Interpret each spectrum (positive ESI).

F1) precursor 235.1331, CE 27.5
67.055 : 14 = C5H7+
79.055 : 33 = C6H7+
81.071 : 60 = C6H9+
83.050 : 12 = C5H7O+
91.055 : 22 = C7H7+
93.071 : 41 = C7H9+
95.050 : 23 = C6H7O+
97.065 : 23 = C6H9O+
105.070 : 38 = C8H9+
107.086 : 21 = C8H11+
109.065 : 43 = C7H9O+
119.086 : 26 = C9H11+
121.065 : 93 = C8H9O+
127.076 : 21 = C7H11O2+
131.086 : 14 = C10H11+
133.065 : 11 = C9H9O+
133.102 : 19 = C10H13+
135.081 : 21 = C9H11O+
143.086 : 20 = C11H11+
145.101 : 16 = C11H13+
147.117 : 23 = C11H15+
157.102 : 36 = C12H13+
171.117 : 38 = C13H15+
175.112 : 40 = C12H15O+
189.128 : 38 = C13H17O+
199.112 : 45 = C14H15O+
217.123 : 100 = C14H17O2+
235.133 : 93 = precursor
-> The ion is C14H19O3+.

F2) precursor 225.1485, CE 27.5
55.055 : 4 = C4H7+
71.050 : 37 = C4H7O+
79.055 : 5 = C6H7+
81.071 : 11 = C6H9+
83.050 : 5 = C5H7O+
83.086 : 7 = C6H11+
85.029 : 50 = C4H5O2+
87.045 : 4
91.055 : 6 = C7H7+
93.070 : 8 = C7H9+
95.086 : 12 = C7H11+
99.045 : 100 = C5H7O2+
105.070 : 8 = C8H9+
107.086 : 64 = C8H11+
109.065 : 25 = C7H9O+
121.101 : 37 = C9H13+
123.081 : 75 = C8H11O+
123.117 : 32 = C9H15+
125.096 : 24 = C8H13O+
131.085 : 5 = C10H11+
139.112 : 18 = C9H15O+
147.117 : 7 = C11H15+
149.096 : 37 = C10H13O+
165.127 : 14 = C11H17O+
167.107 : 43 = C10H15O2+
183.138 : 31 = C11H19O2+
189.128 : 5 = C13H17O+
225.148 : 25 = precursor
-> The ion is C13H21O3+.

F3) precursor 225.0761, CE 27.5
65.039 : 2 = C5H5+
91.055 : 41 = C7H7+ benzyl/tropylium
99.045 : 3
107.086 : 2
118.042 : 5
119.050 : 44 = C8H7O+
132.021 : 4
147.044 : 38 = C9H7O2+ coumaroyl acylium
149.024 : 6 = C8H5O3+
157.040 : 6
164.047 : 4
175.039 : 68 = C10H7O3+
177.018 : 3 = C9H5O4+
179.071 : 4 = C10H11O3+
192.042 : 20 = C10H8O4+•
207.065 : 100 = C11H11O4+
-> Level 2: Sinapic acid | C11H12O5 | [M+H]+ | COc1cc(C=CC(=O)O)cc(OC)c1O.

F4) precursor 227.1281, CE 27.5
55.019 : 28 = C3H3O+
67.055 : 11 = C5H7+
69.071 : 16 = C5H9+
71.050 : 5 = C4H7O+
79.055 : 10 = C6H7+
81.071 : 12 = C6H9+
85.065 : 11 = C5H9O+
93.071 : 18 = C7H9+
95.086 : 22 = C7H11+
97.065 : 16 = C6H9O+
99.044 : 7 = C5H7O2+
105.071 : 13 = C8H9+
107.086 : 41 = C8H11+
109.065 : 9 = C7H9O+
113.060 : 5 = C6H9O2+
121.065 : 7 = C8H9O+
121.102 : 15 = C9H13+
123.081 : 12 = C8H11O+
135.117 : 8 = C10H15+
145.101 : 8 = C11H13+
151.076 : 12 = C9H11O2+
163.112 : 23 = C11H15O+
167.107 : 6 = C10H15O2+
169.086 : 100 = C9H13O3+
181.123 : 17 = C11H17O2+
191.107 : 6 = C12H15O2+
209.117 : 5 = C12H17O3+
227.128 : 9 = precursor
-> Ion C12H19O4+, likely [M+H]+ of C12H18O4; structure open.

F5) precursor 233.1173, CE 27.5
67.055 : 11 = C5H7+
69.034 : 16 = C4H5O+
79.055 : 18 = C6H7+
81.071 : 13 = C6H9+
91.055 : 29 = C7H7+
93.070 : 25 = C7H9+
95.050 : 20 = C6H7O+
99.045 : 14 = C5H7O2+
105.070 : 52 = C8H9+
107.049 : 16 = C7H7O+
117.070 : 24 = C9H9+
119.049 : 81 = C8H7O+
119.086 : 16 = C9H11+
121.065 : 32 = C8H9O+
131.086 : 28 = C10H11+
143.086 : 12 = C11H11+
145.065 : 16 = C10H9O+
145.101 : 95 = C11H13+
159.117 : 50 = C12H15+
163.112 : 60 = C11H15O+
169.101 : 25 = C13H13+
173.096 : 75 = C12H13O+
187.112 : 100 = C13H15O+
191.107 : 12 = C12H15O2+
197.096 : 26 = C14H13O+
205.122 : 18 = C13H17O2+
215.107 : 82 = C14H15O2+
233.117 : 51 = precursor
-> The ion is C14H17O3+.

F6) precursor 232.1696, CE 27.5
118.065 : 3
132.081 : 10 = C9H10N+
158.096 : 2
159.105 : 3
174.128 : 100 = C12H16N+
232.170 : 19 = precursor
-> Ion C15H22NO+, likely [M+H]+ of C15H21NO; structure open.

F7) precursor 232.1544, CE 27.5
56.050 : 10 = C3H6N+
69.071 : 16 = C5H9+
70.066 : 17 = C4H8N+
74.024 : 14 = C2H4NO2+
88.040 : 2
96.081 : 7 = C6H10N+
100.040 : 7 = C4H6NO2+
102.055 : 100 = C4H8NO2+
114.092 : 5 = C6H12NO+
116.071 : 6 = C5H10NO2+
142.086 : 15 = C7H12NO2+
160.097 : 43 = C7H14NO3+
-> The ion is C11H22NO4+. Class: Carboxylic acids and derivatives.

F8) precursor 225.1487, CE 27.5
67.055 : 5 = C5H7+
79.055 : 4 = C6H7+
81.071 : 5 = C6H9+
83.050 : 17 = C5H7O+
91.055 : 3 = C7H7+
93.071 : 5 = C7H9+
95.050 : 3 = C6H7O+
95.086 : 9 = C7H11+
97.065 : 4 = C6H9O+
99.081 : 5 = C6H11O+
105.070 : 5 = C8H9+
107.086 : 7 = C8H11+
109.065 : 18 = C7H9O+
109.101 : 4 = C8H13+
111.044 : 9 = C6H7O2+
119.086 : 5 = C9H11+
121.065 : 4 = C8H9O+
121.101 : 11 = C9H13+
123.081 : 100 = C8H11O+
125.060 : 6 = C7H9O2+
125.096 : 3 = C8H13O+
149.096 : 7 = C10H13O+
151.075 : 3 = C9H11O2+
151.112 : 4 = C10H15O+
163.112 : 11 = C11H15O+
167.107 : 6
207.138 : 6 = C13H19O2+
225.148 : 7 = precursor
-> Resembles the [M+H-H2O]+ spectrum of Dihydrojasmonic Acid (CCCCCC1C(=O)CCC1CC(=O)O, m/z 195.1380); the precursor differs by +CH2O. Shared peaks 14, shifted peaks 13. Ion formula C13H21O3+. The scaffold is a hypothesis.

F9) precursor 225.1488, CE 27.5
67.055 : 10 = C5H7+
71.050 : 25 = C4H7O+
79.055 : 9 = C6H7+
81.071 : 12 = C6H9+
91.055 : 12 = C7H7+
93.071 : 15 = C7H9+
95.086 : 11 = C7H11+
97.066 : 12 = C6H9O+
99.045 : 22 = C5H7O2+
105.071 : 21 = C8H9+
107.086 : 22 = C8H11+
109.065 : 12 = C7H9O+
109.102 : 17 = C8H13+
119.086 : 21 = C9H11+
121.102 : 40 = C9H13+
123.081 : 16 = C8H11O+
123.117 : 9 = C9H15+
137.096 : 28 = C9H13O+
147.117 : 16 = C11H15+
149.096 : 100 = C10H13O+
161.132 : 9 = C12H17+
165.128 : 13 = C11H17O+
167.107 : 9 = C10H15O2+
179.071 : 9
183.138 : 12 = C11H19O2+
189.128 : 26 = C13H17O+
207.138 : 17 = C13H19O2+
225.148 : 14 = precursor
-> Ion C13H21O3+, likely [M+H]+ of C13H20O3; structure open.

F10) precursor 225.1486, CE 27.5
55.055 : 4 = C4H7+
57.071 : 4 = C4H9+
67.055 : 22 = C5H7+
79.055 : 4 = C6H7+
81.071 : 5 = C6H9+
85.066 : 10 = C5H9O+
91.055 : 5 = C7H7+
93.070 : 8 = C7H9+
95.050 : 4 = C6H7O+
95.086 : 100 = C7H11+
105.070 : 8 = C8H9+
107.086 : 13 = C8H11+
109.065 : 4 = C7H9O+
113.060 : 7 = C6H9O2+
119.086 : 14 = C9H11+
121.101 : 6 = C9H13+
123.081 : 34 = C8H11O+
123.117 : 5 = C9H15+
135.117 : 12 = C10H15+
137.096 : 4 = C9H13O+
147.117 : 4 = C11H15+
149.096 : 18 = C10H13O+
151.112 : 4 = C10H15O+
161.133 : 8 = C12H17+
163.112 : 5 = C11H15O+
165.128 : 4 = C11H17O+
189.127 : 8
207.138 : 9
-> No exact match. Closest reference: Jasmonic acid, CCC=CCC1C(=O)CCC1CC(=O)O ([M+H]+ 211.1329), shifted by +14.0157 (+CH2). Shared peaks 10, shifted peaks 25. Ion C13H21O3+, neutral C13H20O3. The scaffold is a hypothesis.

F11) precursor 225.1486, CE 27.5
67.055 : 10 = C5H7+
71.050 : 16
79.055 : 11 = C6H7+
81.071 : 13 = C6H9+
91.055 : 11 = C7H7+
93.071 : 22 = C7H9+
95.086 : 9 = C7H11+
105.070 : 26 = C8H9+
107.086 : 12 = C8H11+
109.065 : 9 = C7H9O+
109.102 : 22 = C8H13+
119.086 : 27 = C9H11+
121.101 : 100 = C9H13+
123.081 : 15 = C8H11O+
131.086 : 8 = C10H11+
133.101 : 9 = C10H13+
137.096 : 26 = C9H13O+
145.101 : 8 = C11H13+
147.081 : 11 = C10H11O+
147.117 : 24 = C11H15+
149.096 : 91 = C10H13O+
161.133 : 41 = C12H17+
165.128 : 7 = C11H17O+
171.117 : 10 = C13H15+
179.143 : 7
189.127 : 43 = C13H17O+
207.138 : 36 = C13H19O2+
225.147 : 9 = precursor
-> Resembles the [M+H]+ spectrum of 7-methylidene-10-oxo-4-propan-2-ylundec-5-enoic acid (C=C(C=CC(CCC(=O)O)C(C)C)CCC(C)=O, m/z 253.1798); the precursor differs by -C2H4. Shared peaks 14, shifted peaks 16. Formula C13H20O3, [M+H]+. Treat the relationship as a lead only.

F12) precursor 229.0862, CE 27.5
55.019 : 3
55.055 : 8 = C4H7+
65.040 : 5 = C5H5+
67.055 : 14 = C5H7+
69.071 : 5
81.071 : 10 = C6H9+
83.086 : 5
85.065 : 4
91.055 : 100 = C7H7+
95.086 : 3
98.976 : 4
105.035 : 4
105.071 : 4
109.102 : 12
119.086 : 5
146.919 : 8
151.039 : 12 = C8H7O3+
151.088 : 5
151.111 : 4
165.070 : 5 = C13H9+
169.102 : 4
200.144 : 4
211.075 : 33 = C14H11O2+
229.088 : 6 = precursor
-> Ion C14H13O3+, likely [M+H]+ of C14H12O3; structure open.
Structure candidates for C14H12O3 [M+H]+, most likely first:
0.38 5-benzyl-2-hydroxybenzoic acid, O=C(O)c1cc(Cc2ccccc2)ccc1O
0.62 something else

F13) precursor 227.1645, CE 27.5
55.055 : 9 = C4H7+
69.071 : 12 = C5H9+
71.050 : 23 = C4H7O+
79.055 : 9 = C6H7+
81.071 : 15 = C6H9+
93.071 : 19 = C7H9+
95.050 : 100 = C6H7O+
95.086 : 13 = C7H11+
97.065 : 32 = C6H9O+
99.045 : 22 = C5H7O2+
99.081 : 16 = C6H11O+
100.113 : 36
107.086 : 19 = C8H11+
109.065 : 24 = C7H9O+
109.102 : 10 = C8H13+
115.076 : 45 = C6H11O2+
121.102 : 18 = C9H13+
127.076 : 9 = C7H11O2+
133.101 : 38 = C10H13+
139.112 : 12 = C9H15O+
149.133 : 9 = C11H17+
151.112 : 9 = C10H15O+
153.091 : 40 = C9H13O2+
171.101 : 9 = C9H15O3+
173.133 : 16 = C13H17+
191.143 : 15 = C13H19O+
209.152 : 16
227.162 : 36 = precursor
-> Ion C13H23O3+, likely [M+H]+ of C13H22O3; structure open.

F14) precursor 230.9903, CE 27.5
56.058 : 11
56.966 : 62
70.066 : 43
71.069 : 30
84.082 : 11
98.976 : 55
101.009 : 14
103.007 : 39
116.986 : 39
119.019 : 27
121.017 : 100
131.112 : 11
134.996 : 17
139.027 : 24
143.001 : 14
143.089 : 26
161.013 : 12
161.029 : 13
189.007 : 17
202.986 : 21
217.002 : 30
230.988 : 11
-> Unknown.

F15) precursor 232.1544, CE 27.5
55.055 : 2
56.050 : 10 = C3H6N+
69.071 : 17 = C5H9+
70.066 : 16 = C4H8N+
74.024 : 15 = C2H4NO2+
88.040 : 3
96.081 : 8 = C6H10N+
100.040 : 7 = C4H6NO2+
102.055 : 100 = C4H8NO2+
114.092 : 5 = C6H12NO+
116.071 : 7 = C5H10NO2+
142.086 : 14 = C7H12NO2+
160.097 : 39 = C7H14NO3+
232.153 : 3 = precursor
-> The ion is C11H22NO4+.

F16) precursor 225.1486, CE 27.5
71.050 : 44
81.071 : 22 = C6H9+
83.050 : 13 = C5H7O+
91.055 : 15 = C7H7+
93.070 : 19 = C7H9+
95.086 : 19 = C7H11+
97.065 : 20 = C6H9O+
99.045 : 63 = C5H7O2+
105.070 : 21 = C8H9+
107.086 : 38 = C8H11+
109.065 : 41 = C7H9O+
109.102 : 25 = C8H13+
119.086 : 24 = C9H11+
121.101 : 48 = C9H13+
123.081 : 35 = C8H11O+
123.117 : 20
137.096 : 30 = C9H13O+
147.117 : 23 = C11H15+
149.096 : 100 = C10H13O+
151.075 : 21 = C9H11O2+
161.133 : 16 = C12H17+
165.128 : 19 = C11H17O+
167.107 : 19 = C10H15O2+
179.071 : 15
183.138 : 36
189.128 : 43 = C13H17O+
207.138 : 30 = C13H19O2+
225.148 : 32 = precursor
-> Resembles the [M+H]+ spectrum of 7-methylidene-10-oxo-4-propan-2-ylundec-5-enoic acid (C=C(C=CC(CCC(=O)O)C(C)C)CCC(C)=O, m/z 253.1798); the precursor differs by -C2H4. 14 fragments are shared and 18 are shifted. That gives C13H20O3 ([M+H]+). Treat the relationship as a lead only.

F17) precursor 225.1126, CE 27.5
55.055 : 17 = C4H7+
67.055 : 23 = C5H7+
71.050 : 14 = C4H7O+
79.055 : 22 = C6H7+
81.071 : 16 = C6H9+
83.050 : 24 = C5H7O+
91.055 : 21 = C7H7+
93.071 : 14 = C7H9+
95.086 : 15 = C7H11+
99.045 : 17 = C5H7O2+
105.070 : 26 = C8H9+
107.050 : 25 = C7H7O+
107.086 : 15 = C8H11+
109.065 : 18 = C7H9O+
109.102 : 45 = C8H13+
111.045 : 15 = C6H7O2+
119.086 : 22 = C9H11+
121.102 : 14 = C9H13+
123.081 : 20 = C8H11O+
133.101 : 19 = C10H13+
137.096 : 56 = C9H13O+
143.086 : 16 = C11H11+
147.081 : 29 = C10H11O+
161.096 : 100 = C11H13O+
165.091 : 52 = C10H13O2+
179.108 : 15 = C11H15O2+
207.102 : 15 = C12H15O3+
225.112 : 18 = precursor
-> The ion is C12H17O4+.

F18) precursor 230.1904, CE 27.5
130.065 : 1 = C9H8N+
158.097 : 1 = C11H12N+
172.112 : 1 = C12H14N+
173.120 : 3 = C12H15N+•
186.128 : 1 = C13H16N+
187.136 : 8 = C13H17N+•
188.144 : 1 = C13H18N+
200.143 : 2 = C14H18N+
214.159 : 9 = C15H20N+
215.167 : 2 = C15H21N+•
230.190 : 100 = precursor
-> The ion is C16H24N+.

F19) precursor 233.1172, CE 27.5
67.055 : 6 = C5H7+
79.055 : 15 = C6H7+
81.071 : 10 = C6H9+
91.055 : 16 = C7H7+
93.070 : 13 = C7H9+
95.050 : 8 = C6H7O+
105.070 : 29 = C8H9+
107.049 : 15 = C7H7O+
109.065 : 7 = C7H9O+
117.070 : 14 = C9H9+
119.049 : 15 = C8H7O+
119.086 : 8 = C9H11+
121.065 : 16 = C8H9O+
130.078 : 8
131.086 : 10 = C10H11+
135.081 : 5 = C9H11O+
143.086 : 8 = C11H11+
145.065 : 7 = C10H9O+
145.101 : 52 = C11H13+
158.073 : 6
159.117 : 15 = C12H15+
163.112 : 42 = C11H15O+
169.101 : 8 = C13H13+
173.096 : 100 = C12H13O+
187.112 : 31 = C13H15O+
197.096 : 12 = C14H13O+
215.107 : 28 = C14H15O2+
233.117 : 25 = precursor
-> The ion is C14H17O3+.

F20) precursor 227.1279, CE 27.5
55.019 : 31 = C3H3O+
67.055 : 11 = C5H7+
69.071 : 19 = C5H9+
71.050 : 7 = C4H7O+
79.055 : 8 = C6H7+
81.071 : 10 = C6H9+
85.065 : 16 = C5H9O+
93.070 : 11 = C7H9+
95.086 : 23 = C7H11+
97.065 : 16 = C6H9O+
99.045 : 6 = C5H7O2+
100.113 : 6
105.070 : 14 = C8H9+
107.086 : 40 = C8H11+
109.065 : 8 = C7H9O+
121.065 : 8 = C8H9O+
121.101 : 13 = C9H13+
123.081 : 15 = C8H11O+
135.117 : 7 = C10H15+
145.101 : 9 = C11H13+
151.075 : 14 = C9H11O2+
163.112 : 20 = C11H15O+
167.107 : 7 = C10H15O2+
169.086 : 100 = C9H13O3+
181.122 : 12 = C11H17O2+
191.106 : 8 = C12H15O2+
209.117 : 6 = C12H17O3+
227.127 : 8 = precursor
-> Ion C12H19O4+, likely [M+H]+ of C12H18O4; structure open.

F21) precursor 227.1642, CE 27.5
67.055 : 8 = C5H7+
69.071 : 10 = C5H9+
71.050 : 15 = C4H7O+
79.055 : 13 = C6H7+
81.071 : 100 = C6H9+
83.086 : 8 = C6H11+
93.070 : 18 = C7H9+
95.050 : 26 = C6H7O+
95.086 : 13 = C7H11+
97.065 : 9 = C6H9O+
99.081 : 22 = C6H11O+
100.113 : 12
105.070 : 10 = C8H9+
107.086 : 26 = C8H11+
109.065 : 11 = C7H9O+
109.101 : 16 = C8H13+
111.081 : 10 = C7H11O+
121.101 : 26 = C9H13+
123.117 : 9 = C9H15+
133.101 : 28 = C10H13+
137.096 : 8 = C9H13O+
149.132 : 18 = C11H17+
163.148 : 9 = C12H19+
165.128 : 10 = C11H17O+
173.133 : 14 = C13H17+
191.143 : 22 = C13H19O+
209.153 : 27 = C13H21O2+
227.163 : 39 = precursor
-> Ion C13H23O3+, likely [M+H]+ of C13H22O3; structure open.

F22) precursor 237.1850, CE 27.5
55.055 : 26 = C4H7+
67.055 : 18 = C5H7+
69.071 : 18 = C5H9+
71.050 : 35 = C4H7O+
79.055 : 21 = C6H7+
81.071 : 78 = C6H9+
83.050 : 27 = C5H7O+
91.055 : 17 = C7H7+
93.070 : 33 = C7H9+
95.050 : 71 = C6H7O+
95.086 : 27 = C7H11+
97.065 : 17 = C6H9O+
99.081 : 23 = C6H11O+
105.070 : 40 = C8H9+
107.086 : 40 = C8H11+
109.102 : 43 = C8H13+
119.086 : 15 = C9H11+
121.102 : 28 = C9H13+
123.117 : 17 = C9H15+
127.112 : 23 = C8H15O+
133.101 : 100 = C10H13+
135.117 : 17 = C10H15+
145.101 : 23
147.117 : 22 = C11H15+
151.112 : 46 = C10H15O+
201.163 : 19 = C15H21+
219.174 : 24 = C15H23O+
237.185 : 43 = precursor
-> The ion is C15H25O2+.

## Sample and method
Species named by the depositors: Bergenia purpurascens
MS platform: Q Exactive
Study: Reference metabolome of Bergenia purpurascens, several tissues, redundant spectra removed
